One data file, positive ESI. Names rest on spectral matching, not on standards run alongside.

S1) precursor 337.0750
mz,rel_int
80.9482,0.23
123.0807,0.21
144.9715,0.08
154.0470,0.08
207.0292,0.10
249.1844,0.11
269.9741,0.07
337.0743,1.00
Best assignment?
No confident match or formula. Elutes at 598 s.

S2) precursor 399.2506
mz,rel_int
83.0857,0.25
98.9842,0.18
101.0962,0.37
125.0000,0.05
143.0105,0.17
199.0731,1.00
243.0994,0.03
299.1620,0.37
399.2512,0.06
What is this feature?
Neutral formula C18H39O7P ([M+H]+); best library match Tri(butoxyethyl)phosphate, SMILES CCCCOCCOP(=O)(OCCOCCCC)OCCOCCCC. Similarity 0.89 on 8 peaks. Elutes at 626 s.
Peak formulas, by exact mass: 399.2512: precursor; 299.1620: C12H28O6P+ (piece *OP(=O)(OCCOCCCC)OCCOCCCC); 243.0994: C8H20O6P+ (C10H20O lost); 199.0731: C6H16O5P+; 143.0105: C2H8O5P+; 125.0000: C2H6O4P+; 101.0962: C6H13O+ (piece *CCOCCCC); 98.9842: H4O4P+; 83.0857: C6H11+

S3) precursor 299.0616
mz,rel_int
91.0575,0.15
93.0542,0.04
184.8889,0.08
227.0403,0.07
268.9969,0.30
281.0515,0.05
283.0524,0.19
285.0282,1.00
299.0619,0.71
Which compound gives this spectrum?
No annotation. Elutes at 631 s.

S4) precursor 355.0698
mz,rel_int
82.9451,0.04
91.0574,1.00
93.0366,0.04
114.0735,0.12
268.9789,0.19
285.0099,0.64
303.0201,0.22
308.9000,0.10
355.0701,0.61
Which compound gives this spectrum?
Unknown. Elutes at 631 s.

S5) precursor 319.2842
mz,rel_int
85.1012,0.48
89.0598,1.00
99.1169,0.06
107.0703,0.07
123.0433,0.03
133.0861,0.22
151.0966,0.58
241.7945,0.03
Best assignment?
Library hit: Triethylene Glycol Monododecyl Ether; C18H38O4; [M+H]+; C(CCCC)CCCCCCCOCCOCCOCCO. Chain isomers are possible. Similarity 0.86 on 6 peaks. Elutes at 642 s.
Peak formulas, by exact mass: 151.0966: C6H15O4+ (C12H24 lost); 107.0703: C4H11O3+; 99.1169: C7H15+; 85.1012: C6H13+

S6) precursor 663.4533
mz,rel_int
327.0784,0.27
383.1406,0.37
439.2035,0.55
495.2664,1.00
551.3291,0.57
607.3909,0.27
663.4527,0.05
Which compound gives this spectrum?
Neutral formula C42H63O4P ([M+H]+); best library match Tris(2,4-di-tert-butylphenyl)phosphate, SMILES CC(C)(C)c1cc(C(C)(C)C)ccc1OP(=O)(Oc1ccc(C(C)(C)C)cc1C(C)(C)C)Oc1ccc(C(C)(C)C)cc1C(C)(C)C. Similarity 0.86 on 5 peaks. Elutes at 644 s.
Peak formulas, by exact mass: 663.4527: precursor; 607.3909: C38H56O4P+ (C4H8 lost); 551.3291: C34H48O4P+ (C8H16 lost); 495.2664: C30H40O4P+ (C12H24 lost); 439.2035: C26H32O4P+; 383.1406: C22H24O4P+

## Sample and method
Source given for the study: environmental samples
Instrument: Q Exactive
Run details: extract: solid phase extraction (PPL), methanol; setting: oxycline; method: C18 reverse phase, Q Exactive, positive ESI; material: dissolved organic matter from seawater (PPL extract)
Title: Lab ETNP 2017 and 2018
MassIVE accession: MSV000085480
